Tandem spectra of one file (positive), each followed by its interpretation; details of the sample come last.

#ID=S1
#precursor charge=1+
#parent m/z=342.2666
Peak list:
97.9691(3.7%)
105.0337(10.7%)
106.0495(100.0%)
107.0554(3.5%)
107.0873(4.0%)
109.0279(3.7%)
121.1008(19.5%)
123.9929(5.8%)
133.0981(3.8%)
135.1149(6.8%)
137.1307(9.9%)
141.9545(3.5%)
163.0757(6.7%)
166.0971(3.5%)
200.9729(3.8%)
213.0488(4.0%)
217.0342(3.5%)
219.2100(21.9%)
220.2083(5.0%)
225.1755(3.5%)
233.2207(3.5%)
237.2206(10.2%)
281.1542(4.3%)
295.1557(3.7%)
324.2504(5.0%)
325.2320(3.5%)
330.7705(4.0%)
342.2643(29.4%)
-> The ion is C19H36NO4+. (p = 0.96). Retention 329 s.
Peak assignments: 105.0337 = C7H5O+ | 106.0495 = C3H8NO3+ | 121.1008 = C9H13+ | 135.1149 = C10H15+ | 137.1307 = C10H17+ | 163.0757 = C10H11O2+ | 219.2100 = C16H27+ | 237.2206 = C16H29O+ | 324.2504 = C19H34NO3+ (loss of H2O) | 342.2643 = C19H36NO4+ precursor

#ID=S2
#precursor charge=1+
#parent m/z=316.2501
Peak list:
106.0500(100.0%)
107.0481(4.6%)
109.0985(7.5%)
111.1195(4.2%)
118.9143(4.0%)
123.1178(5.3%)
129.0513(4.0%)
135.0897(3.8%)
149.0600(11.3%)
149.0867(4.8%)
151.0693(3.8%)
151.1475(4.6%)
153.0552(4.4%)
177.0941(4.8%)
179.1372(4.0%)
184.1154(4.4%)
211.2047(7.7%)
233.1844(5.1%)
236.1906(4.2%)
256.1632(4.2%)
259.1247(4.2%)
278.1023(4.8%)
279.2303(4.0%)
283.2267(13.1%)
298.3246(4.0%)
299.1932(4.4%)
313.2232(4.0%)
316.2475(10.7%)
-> The ion is C17H34NO4+. (p = 0.95). Retention 348 s.
Peak assignments: 106.0500 = C3H8NO3+ | 107.0481 = C7H7O+ | 123.1178 = C9H15+ | 149.0600 = C9H9O2+ | 151.1475 = C11H19+ | 153.0552 = C8H9O3+ | 211.2047 = C14H27O+ | 316.2475 = C17H34NO4+ precursor

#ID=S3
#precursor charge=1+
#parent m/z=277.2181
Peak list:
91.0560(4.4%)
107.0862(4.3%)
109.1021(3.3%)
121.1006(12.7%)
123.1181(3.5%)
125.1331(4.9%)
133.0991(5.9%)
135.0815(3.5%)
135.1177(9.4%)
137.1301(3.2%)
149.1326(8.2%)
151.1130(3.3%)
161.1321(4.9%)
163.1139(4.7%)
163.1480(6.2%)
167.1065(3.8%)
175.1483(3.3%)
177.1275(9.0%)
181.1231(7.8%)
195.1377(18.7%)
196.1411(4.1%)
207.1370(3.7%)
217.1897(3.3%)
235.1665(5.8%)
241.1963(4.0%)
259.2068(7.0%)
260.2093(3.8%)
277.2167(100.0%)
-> The ion is C18H29O2+. (p = 1.00). Retention 352 s.
Peak assignments: 107.0862 = C8H11+ | 109.1021 = C8H13+ | 121.1006 = C9H13+ | 125.1331 = C9H17+ | 133.0991 = C10H13+ | 135.0815 = C9H11O+ | 135.1177 = C10H15+ | 137.1301 = C10H17+ | 149.1326 = C11H17+ | 161.1321 = C12H17+ | 163.1480 = C12H19+ | 167.1065 = C10H15O2+ | 175.1483 = C13H19+ | 177.1275 = C12H17O+ | 181.1231 = C11H17O2+ (loss of C7H12) | 195.1377 = C12H19O2+ (loss of C6H10) | 207.1370 = C13H19O2+ (loss of C5H10) | 235.1665 = C15H23O2+ (loss of C3H6) | 241.1963 = C18H25+ (loss of 2 H2O) | 259.2068 = C18H27O+ (loss of H2O) | 277.2167 = C18H29O2+ precursor

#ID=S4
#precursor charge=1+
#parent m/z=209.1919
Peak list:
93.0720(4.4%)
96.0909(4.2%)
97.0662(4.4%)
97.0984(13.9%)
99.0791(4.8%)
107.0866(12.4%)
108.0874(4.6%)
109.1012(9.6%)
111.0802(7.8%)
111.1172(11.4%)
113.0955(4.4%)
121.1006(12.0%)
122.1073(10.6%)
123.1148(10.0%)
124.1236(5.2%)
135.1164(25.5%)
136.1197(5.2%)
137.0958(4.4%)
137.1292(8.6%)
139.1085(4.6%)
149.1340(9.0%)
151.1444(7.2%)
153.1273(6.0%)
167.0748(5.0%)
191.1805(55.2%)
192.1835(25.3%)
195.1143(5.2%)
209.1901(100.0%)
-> The ion is C14H25O+. (p = 0.98). Retention 391 s.
Peak assignments: 99.0791 = C6H11O+ | 107.0866 = C8H11+ | 109.1012 = C8H13+ | 111.0802 = C7H11O+ (loss of C7H14) | 111.1172 = C8H15+ (loss of C6H10O) | 113.0955 = C7H13O+ (loss of C7H12) | 121.1006 = C9H13+ (loss of C5H12O) | 123.1148 = C9H15+ (loss of C5H10O) | 135.1164 = C10H15+ (loss of C4H10O) | 137.0958 = C9H13O+ (loss of C5H12) | 153.1273 = C10H17O+ (loss of C4H8) | 191.1805 = C14H23+ (loss of H2O) | 209.1901 = C14H25O+ precursor

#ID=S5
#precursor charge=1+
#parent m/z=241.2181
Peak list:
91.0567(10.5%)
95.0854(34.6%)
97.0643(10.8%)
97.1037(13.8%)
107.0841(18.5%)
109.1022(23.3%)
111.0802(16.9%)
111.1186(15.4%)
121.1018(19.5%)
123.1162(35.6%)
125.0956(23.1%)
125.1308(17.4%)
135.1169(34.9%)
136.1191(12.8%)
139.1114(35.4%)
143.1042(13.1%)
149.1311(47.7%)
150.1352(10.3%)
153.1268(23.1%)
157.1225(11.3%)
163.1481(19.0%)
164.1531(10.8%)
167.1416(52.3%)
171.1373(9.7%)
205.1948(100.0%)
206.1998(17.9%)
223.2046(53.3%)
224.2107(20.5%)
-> C15H29O2+; most likely C15H28O2 as [M+H]+. No structure assigned. (p = 0.91). Retention 407 s.
Peak assignments: 95.0854 = C7H11+ | 97.0643 = C6H9O+ | 107.0841 = C8H11+ | 109.1022 = C8H13+ | 111.0802 = C7H11O+ | 121.1018 = C9H13+ | 123.1162 = C9H15+ | 125.0956 = C8H13O+ | 125.1308 = C9H17+ | 139.1114 = C9H15O+ | 143.1042 = C8H15O2+ (loss of C7H14) | 153.1268 = C10H17O+ (loss of C5H12O) | 157.1225 = C9H17O2+ (loss of C6H12) | 163.1481 = C12H19+ (loss of C3H10O2) | 167.1416 = C11H19O+ (loss of C4H10O) | 171.1373 = C10H19O2+ (loss of C5H10) | 205.1948 = C15H25+ (loss of 2 H2O) | 223.2046 = C15H27O+ (loss of H2O)

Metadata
Organism: Homo sapiens
Instrument: maXis
Study design: Skin swabs from two human subjects were collected over a grid of body sites and time points to map molecules across the skin surface. Beauty products, chemical standards, cosmetic ingredients, human cells and microbe extracts were run as references for molecular networking.
Material: skin swab
Dataset: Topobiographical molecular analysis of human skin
